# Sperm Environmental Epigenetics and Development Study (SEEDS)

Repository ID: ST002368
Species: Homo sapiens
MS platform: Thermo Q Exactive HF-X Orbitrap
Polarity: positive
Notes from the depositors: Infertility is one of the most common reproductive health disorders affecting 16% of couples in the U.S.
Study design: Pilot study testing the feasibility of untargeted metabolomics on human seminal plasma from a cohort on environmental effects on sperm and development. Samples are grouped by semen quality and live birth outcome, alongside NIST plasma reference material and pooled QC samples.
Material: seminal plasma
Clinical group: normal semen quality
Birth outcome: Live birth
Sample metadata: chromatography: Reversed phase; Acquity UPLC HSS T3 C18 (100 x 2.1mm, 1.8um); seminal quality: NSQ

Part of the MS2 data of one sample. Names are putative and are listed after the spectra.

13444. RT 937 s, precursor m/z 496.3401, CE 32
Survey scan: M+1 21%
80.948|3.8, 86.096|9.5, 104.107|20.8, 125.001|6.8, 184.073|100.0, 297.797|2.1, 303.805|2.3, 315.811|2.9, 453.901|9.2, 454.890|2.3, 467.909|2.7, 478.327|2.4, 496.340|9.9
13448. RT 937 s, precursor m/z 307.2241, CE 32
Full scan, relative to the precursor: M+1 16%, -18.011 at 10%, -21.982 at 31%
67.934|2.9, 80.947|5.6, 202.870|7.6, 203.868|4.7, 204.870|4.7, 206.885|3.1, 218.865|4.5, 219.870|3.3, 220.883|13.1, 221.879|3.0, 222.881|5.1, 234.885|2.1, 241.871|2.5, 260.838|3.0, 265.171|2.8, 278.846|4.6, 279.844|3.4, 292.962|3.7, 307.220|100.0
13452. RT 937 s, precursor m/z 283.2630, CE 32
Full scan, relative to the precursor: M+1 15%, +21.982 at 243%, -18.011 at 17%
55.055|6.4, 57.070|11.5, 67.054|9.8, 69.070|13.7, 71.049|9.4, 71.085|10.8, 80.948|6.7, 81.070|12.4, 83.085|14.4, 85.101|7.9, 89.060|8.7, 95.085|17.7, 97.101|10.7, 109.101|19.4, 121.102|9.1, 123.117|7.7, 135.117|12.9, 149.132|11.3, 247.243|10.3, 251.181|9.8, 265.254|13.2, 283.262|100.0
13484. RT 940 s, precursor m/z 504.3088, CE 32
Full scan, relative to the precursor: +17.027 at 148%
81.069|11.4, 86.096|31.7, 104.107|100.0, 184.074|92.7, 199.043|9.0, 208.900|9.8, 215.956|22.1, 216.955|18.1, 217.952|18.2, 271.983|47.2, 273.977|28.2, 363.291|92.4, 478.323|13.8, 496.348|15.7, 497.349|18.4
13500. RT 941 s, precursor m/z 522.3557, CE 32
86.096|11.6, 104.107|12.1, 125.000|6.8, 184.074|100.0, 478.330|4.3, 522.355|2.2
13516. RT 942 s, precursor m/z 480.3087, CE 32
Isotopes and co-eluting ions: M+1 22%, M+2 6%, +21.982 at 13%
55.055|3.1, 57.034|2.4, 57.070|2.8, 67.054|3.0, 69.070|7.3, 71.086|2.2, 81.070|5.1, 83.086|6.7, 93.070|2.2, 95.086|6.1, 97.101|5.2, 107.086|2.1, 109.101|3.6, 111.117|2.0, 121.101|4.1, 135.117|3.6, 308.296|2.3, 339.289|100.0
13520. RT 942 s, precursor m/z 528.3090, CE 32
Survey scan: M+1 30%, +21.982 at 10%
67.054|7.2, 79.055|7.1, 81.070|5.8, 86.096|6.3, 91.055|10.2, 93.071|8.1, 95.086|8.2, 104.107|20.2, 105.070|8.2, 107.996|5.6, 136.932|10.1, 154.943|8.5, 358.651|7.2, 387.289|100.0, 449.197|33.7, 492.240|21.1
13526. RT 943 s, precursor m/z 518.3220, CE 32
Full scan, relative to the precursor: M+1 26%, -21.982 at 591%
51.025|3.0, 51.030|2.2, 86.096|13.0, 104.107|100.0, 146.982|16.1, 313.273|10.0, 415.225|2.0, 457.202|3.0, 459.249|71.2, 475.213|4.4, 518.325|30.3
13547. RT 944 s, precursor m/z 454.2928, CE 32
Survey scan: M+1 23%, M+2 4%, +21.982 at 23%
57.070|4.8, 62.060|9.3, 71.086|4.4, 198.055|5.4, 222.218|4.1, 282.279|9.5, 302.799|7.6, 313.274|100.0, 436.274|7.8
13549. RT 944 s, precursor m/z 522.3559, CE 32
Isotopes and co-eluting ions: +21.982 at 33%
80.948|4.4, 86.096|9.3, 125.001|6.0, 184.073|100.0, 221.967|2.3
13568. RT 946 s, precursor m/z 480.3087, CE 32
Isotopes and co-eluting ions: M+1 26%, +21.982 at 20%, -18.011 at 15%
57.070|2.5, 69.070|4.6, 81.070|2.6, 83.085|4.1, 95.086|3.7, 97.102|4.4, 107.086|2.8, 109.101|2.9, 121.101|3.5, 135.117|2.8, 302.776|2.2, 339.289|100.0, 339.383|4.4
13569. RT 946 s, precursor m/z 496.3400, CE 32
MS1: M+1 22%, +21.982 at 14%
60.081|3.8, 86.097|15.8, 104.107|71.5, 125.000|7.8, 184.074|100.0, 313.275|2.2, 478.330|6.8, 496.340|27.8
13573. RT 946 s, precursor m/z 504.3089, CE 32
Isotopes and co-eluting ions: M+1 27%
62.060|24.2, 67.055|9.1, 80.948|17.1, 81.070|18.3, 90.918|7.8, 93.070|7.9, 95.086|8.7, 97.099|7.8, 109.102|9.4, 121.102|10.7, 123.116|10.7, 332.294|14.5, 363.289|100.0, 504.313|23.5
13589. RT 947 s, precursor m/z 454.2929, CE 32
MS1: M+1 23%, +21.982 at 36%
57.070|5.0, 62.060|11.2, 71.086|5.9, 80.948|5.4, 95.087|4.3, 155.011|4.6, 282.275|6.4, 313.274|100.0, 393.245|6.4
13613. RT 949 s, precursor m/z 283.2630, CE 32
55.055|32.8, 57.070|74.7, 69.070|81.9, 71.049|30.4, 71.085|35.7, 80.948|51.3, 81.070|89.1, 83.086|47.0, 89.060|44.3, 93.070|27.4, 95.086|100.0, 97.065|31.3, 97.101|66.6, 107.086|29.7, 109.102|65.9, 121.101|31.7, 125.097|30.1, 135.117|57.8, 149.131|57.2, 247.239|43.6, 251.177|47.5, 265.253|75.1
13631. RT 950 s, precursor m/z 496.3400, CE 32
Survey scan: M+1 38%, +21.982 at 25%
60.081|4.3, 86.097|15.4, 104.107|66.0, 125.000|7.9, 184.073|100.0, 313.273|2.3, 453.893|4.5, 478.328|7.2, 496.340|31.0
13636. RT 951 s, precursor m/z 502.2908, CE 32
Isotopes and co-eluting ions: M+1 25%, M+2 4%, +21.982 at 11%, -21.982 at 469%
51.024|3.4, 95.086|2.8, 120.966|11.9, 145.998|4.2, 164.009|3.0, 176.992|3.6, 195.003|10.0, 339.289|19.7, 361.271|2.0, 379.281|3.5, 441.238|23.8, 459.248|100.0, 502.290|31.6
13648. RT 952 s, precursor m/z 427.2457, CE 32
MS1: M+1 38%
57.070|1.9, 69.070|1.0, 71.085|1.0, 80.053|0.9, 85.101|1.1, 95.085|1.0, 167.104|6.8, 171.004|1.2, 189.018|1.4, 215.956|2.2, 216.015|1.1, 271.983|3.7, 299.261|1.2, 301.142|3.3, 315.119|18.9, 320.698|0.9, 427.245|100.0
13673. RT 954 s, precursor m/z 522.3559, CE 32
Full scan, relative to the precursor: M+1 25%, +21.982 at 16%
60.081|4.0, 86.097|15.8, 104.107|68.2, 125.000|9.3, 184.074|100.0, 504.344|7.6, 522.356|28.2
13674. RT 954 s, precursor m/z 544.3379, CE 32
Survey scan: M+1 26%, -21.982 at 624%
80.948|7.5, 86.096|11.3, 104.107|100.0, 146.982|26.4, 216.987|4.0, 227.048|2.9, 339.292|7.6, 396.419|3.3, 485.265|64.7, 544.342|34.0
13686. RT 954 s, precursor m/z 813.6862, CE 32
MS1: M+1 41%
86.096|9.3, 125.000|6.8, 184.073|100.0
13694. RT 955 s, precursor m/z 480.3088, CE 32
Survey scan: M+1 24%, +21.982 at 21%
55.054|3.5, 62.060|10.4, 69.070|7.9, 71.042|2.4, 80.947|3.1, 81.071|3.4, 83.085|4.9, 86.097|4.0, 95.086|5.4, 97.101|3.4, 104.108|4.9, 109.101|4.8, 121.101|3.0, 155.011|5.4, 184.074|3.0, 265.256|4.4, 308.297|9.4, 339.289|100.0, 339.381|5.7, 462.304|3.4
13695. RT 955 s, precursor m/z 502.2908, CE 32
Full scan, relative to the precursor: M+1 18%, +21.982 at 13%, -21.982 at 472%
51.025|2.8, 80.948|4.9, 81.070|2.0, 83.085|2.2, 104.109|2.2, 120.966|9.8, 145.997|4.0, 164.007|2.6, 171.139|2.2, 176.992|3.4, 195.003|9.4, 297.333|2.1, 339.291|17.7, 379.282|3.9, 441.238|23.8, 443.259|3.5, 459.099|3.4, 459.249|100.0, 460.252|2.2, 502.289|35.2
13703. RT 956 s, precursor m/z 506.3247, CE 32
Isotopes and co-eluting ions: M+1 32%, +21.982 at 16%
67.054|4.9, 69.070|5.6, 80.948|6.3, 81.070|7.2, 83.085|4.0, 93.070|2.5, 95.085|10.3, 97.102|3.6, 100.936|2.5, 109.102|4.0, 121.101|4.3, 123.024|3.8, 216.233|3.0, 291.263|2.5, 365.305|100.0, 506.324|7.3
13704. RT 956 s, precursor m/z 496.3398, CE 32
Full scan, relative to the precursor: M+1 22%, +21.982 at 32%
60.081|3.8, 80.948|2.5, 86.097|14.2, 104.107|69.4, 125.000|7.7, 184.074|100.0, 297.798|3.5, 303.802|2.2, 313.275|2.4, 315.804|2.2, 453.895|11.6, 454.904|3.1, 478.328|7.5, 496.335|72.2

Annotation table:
13444 (496.3401): LPC 16:0, C24H50NO7P, [M+H]+; lysophosphatidylcholine by its class-specific fragments.
Assigned peaks: 86.096: C5H12N+; 104.107: C5H14NO+; 184.073: C5H15NO4P+; 496.340: precursor
13448 (307.2241): No confident match or formula.
13452 (283.2630): The ion is C18H35O2+.
Assigned peaks: 55.055: C4H7+; 57.070: C4H9+; 67.054: C5H7+; 69.070: C5H9+; 71.049: C4H7O+; 71.085: C5H11+; 81.070: C6H9+; 83.085: C6H11+; 85.101: C6H13+ (loss of C12H22O2); 95.085: C7H11+ (loss of C11H24O2); 97.101: C7H13+ (loss of C11H22O2); 109.101: C8H13+ (loss of C10H22O2); 123.117: C9H15+ (loss of C9H20O2); 135.117: C10H15+ (loss of C8H20O2); 149.132: C11H17+ (loss of C7H18O2); 247.243: C18H31+ (loss of 2 H2O); 283.262: precursor
13484 (504.3088): Best ion formula, uncertain: C25H47NO7P+. Class: Glycerophospholipids.
Assigned peaks: 81.069: C6H9+; 86.096: C5H12N+; 104.107: C5H14NO+; 184.074: C5H15NO4P+; 363.291: C23H39O3+ (loss of C2H8NO4P)
13500 (522.3557): The ion is C26H53NO7P+. Class: Glycerophospholipids.
Assigned peaks: 86.096: C5H12N+; 104.107: C5H14NO+; 125.000: C2H6O4P+; 184.074: C5H15NO4P+; 478.330: C24H49NO6P+ (loss of C2H4O); 522.355: precursor
13516 (480.3087): [M+H]+ of LPE 18:1, C23H46NO7P (rule-based lipid annotation).
Assigned peaks: 69.070: C5H9+; 81.070: C6H9+; 83.086: C6H11+; 95.086: C7H11+; 97.101: C7H13+; 121.101: C9H13+; 339.289: C21H39O3+ (loss of C2H8NO4P)
13520 (528.3090): Fragments are those of a lysophosphatidylethanolamine. Mass fits LPE 22:5, C27H46NO7P, as [M+H]+. Double-bond position and branching are not determined.
Assigned peaks: 67.054: C5H7+; 79.055: C6H7+; 81.070: C6H9+; 91.055: C7H7+; 93.071: C7H9+; 95.086: C7H11+; 105.070: C8H9+; 387.289: C25H39O3+ (loss of C2H8NO4P)
13526 (518.3220): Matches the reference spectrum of LPC 16:0: C24H50NO7P, ion [M+Na]+. Belongs to lysophosphatidylcholine.
Assigned peaks: 86.096: C5H12N+; 104.107: C5H14NO+; 146.982: C2H5NaO4P+; 459.249: C21H41NaO7P+ (loss of C3H9N); 518.325: precursor
13547 (454.2928): Lipid: LPE 16:0 (C21H44NO7P, [M+H]+). The spectrum gives chain length, not branching or attachment site.
Assigned peaks: 57.070: C4H9+; 62.060: C2H8NO+; 71.086: C5H11+; 282.279: C18H36NO+ (loss of C3H9O6P); 313.274: C19H37O3+ (loss of C2H8NO4P)
13549 (522.3559): The ion is C26H53NO7P+. Class: Glycerophospholipids.
Assigned peaks: 86.096: C5H12N+; 125.001: C2H6O4P+; 184.073: C5H15NO4P+
13568 (480.3087): Fragments are those of a lysophosphatidylethanolamine. Mass fits LPE 18:1, C23H46NO7P, as [M+H]+. Double-bond position and branching are not determined.
Assigned peaks: 69.070: C5H9+; 83.085: C6H11+; 97.102: C7H13+; 339.289: C21H39O3+ (loss of C2H8NO4P)
13569 (496.3400): Fragments are those of a lysophosphatidylcholine. Mass fits LPC 16:0, C24H50NO7P, as [M+H]+.
Assigned peaks: 86.097: C5H12N+; 104.107: C5H14NO+; 125.000: C2H6O4P+; 184.074: C5H15NO4P+; 478.330: C24H49NO6P+ (loss of H2O); 496.340: precursor
13573 (504.3089): LPE 20:3, C25H46NO7P, [M+H]+; lysophosphatidylethanolamine by its class-specific fragments. The chain is known only by its carbons and double bonds.
Assigned peaks: 62.060: C2H8NO+; 67.055: C5H7+; 81.070: C6H9+; 93.070: C7H9+; 95.086: C7H11+; 109.102: C8H13+; 121.102: C9H13+; 332.294: C22H38NO+ (loss of C3H9O6P); 363.289: C23H39O3+ (loss of C2H8NO4P); 504.313: precursor
13589 (454.2929): Level 3: LPE 16:0 | C21H44NO7P | [M+H]+.
Assigned peaks: 57.070: C4H9+; 62.060: C2H8NO+; 71.086: C5H11+; 95.087: C7H11+; 155.011: C3H8O5P+; 313.274: C19H37O3+ (loss of C2H8NO4P)
13613 (283.2630): The ion is C18H35O2+.
Assigned peaks: 55.055: C4H7+; 57.070: C4H9+; 69.070: C5H9+; 71.049: C4H7O+; 71.085: C5H11+; 81.070: C6H9+; 83.086: C6H11+; 93.070: C7H9+ (loss of C11H26O2); 95.086: C7H11+ (loss of C11H24O2); 97.065: C6H9O+ (loss of C12H26O); 97.101: C7H13+ (loss of C11H22O2); 107.086: C8H11+ (loss of C10H24O2); 109.102: C8H13+ (loss of C10H22O2); 121.101: C9H13+ (loss of C9H22O2); 125.097: C8H13O+ (loss of C10H22O); 135.117: C10H15+ (loss of C8H20O2); 265.253: C18H33O+ (loss of H2O)
13631 (496.3400): Level 3: LPC 16:0 | C24H50NO7P | [M+H]+. The spectrum gives chain length, not branching or attachment site.
Assigned peaks: 60.081: C3H10N+; 86.097: C5H12N+; 104.107: C5H14NO+; 125.000: C2H6O4P+; 184.073: C5H15NO4P+; 478.328: C24H49NO6P+ (loss of H2O); 496.340: precursor
13636 (502.2908): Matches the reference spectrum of LPE 18:1: C23H46NO7P, ion [M+Na]+. (lysophosphatidylethanolamine).
Assigned peaks: 145.998: C2H6NNaO3P+; 164.009: C2H8NNaO4P+; 176.992: C3H7NaO5P+; 195.003: C3H9NaO6P+; 339.289: C21H39O3+ (loss of C2H7NNaO4P); 361.271: C21H38NaO3+ (loss of C2H8NO4P); 379.281: C21H40NaO4+ (loss of C2H6NO3P); 441.238: C21H39NaO6P+ (loss of C2H7NO); 459.248: C21H41NaO7P+ (loss of C2H5N); 502.290: precursor
13648 (427.2457): Likely formula C24H36O5 ([M+Na]+, ion C24H36NaO5+). Class: Benzene and substituted derivatives.
Assigned peaks: 57.070: C4H9+; 69.070: C5H9+; 71.085: C5H11+; 85.101: C6H13+; 95.085: C7H11+; 167.104: C8H16NaO2+; 301.142: C16H22NaO4+ (loss of C8H14O); 315.119: C16H20NaO5+ (loss of C8H16); 427.245: precursor
Possible structures for C24H36O5 [M+Na]+ (probability): 2-O-octanoyl 1-O-octyl benzene-1,2-dicarboxylate, CCCCCCCCOC(=O)c1ccccc1C(=O)OC(=O)CCCCCCC: 20%; something else: 80%
13673 (522.3559): lysophosphatidylcholine; LPC 18:1; C26H52NO7P; [M+H]+.
Assigned peaks: 86.097: C5H12N+; 104.107: C5H14NO+; 125.000: C2H6O4P+; 184.074: C5H15NO4P+; 504.344: C26H51NO6P+ (loss of H2O); 522.356: precursor
13674 (544.3379): LPC 18:1, C26H52NO7P, [M+Na]+ (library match). Class: lysophosphatidylcholine.
Assigned peaks: 86.096: C5H12N+; 104.107: C5H14NO+; 146.982: C2H5NaO4P+; 485.265: C23H43NaO7P+ (loss of C3H9N); 544.342: precursor
13686 (813.6862): Lipid SM 42:2;O2 (C47H93N2O6P, [M+H]+); chains and positions are not fixed.
Assigned peaks: 86.096: C5H12N+; 125.000: C2H6O4P+; 184.073: C5H15NO4P+
13694 (480.3088): lysophosphatidylethanolamine; LPE 18:1; C23H46NO7P; [M+H]+. Double-bond position and branching are not determined.
Assigned peaks: 62.060: C2H8NO+; 69.070: C5H9+; 83.085: C6H11+; 95.086: C7H11+; 109.101: C8H13+; 155.011: C3H8O5P+; 339.289: C21H39O3+ (loss of C2H8NO4P)
13695 (502.2908): LPE 18:1, C23H46NO7P, [M+Na]+ (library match). Double-bond position and branching are not determined. Class: lysophosphatidylethanolamine.
Assigned peaks: 145.997: C2H6NNaO3P+; 176.992: C3H7NaO5P+; 195.003: C3H9NaO6P+; 339.291: C21H39O3+ (loss of C2H7NNaO4P); 379.282: C21H40NaO4+ (loss of C2H6NO3P); 441.238: C21H39NaO6P+ (loss of C2H7NO); 459.249: C21H41NaO7P+ (loss of C2H5N); 502.289: precursor
13703 (506.3247): Lipid: LPE 20:2 (C25H48NO7P, [M+H]+).
Assigned peaks: 67.054: C5H7+; 69.070: C5H9+; 81.070: C6H9+; 83.085: C6H11+; 95.085: C7H11+; 121.101: C9H13+; 365.305: C23H41O3+ (loss of C2H8NO4P); 506.324: precursor
13704 (496.3398): Fragments are those of a lysophosphatidylcholine. Mass fits LPC 16:0, C24H50NO7P, as [M+H]+.
Assigned peaks: 86.097: C5H12N+; 104.107: C5H14NO+; 125.000: C2H6O4P+; 184.074: C5H15NO4P+; 496.335: precursor
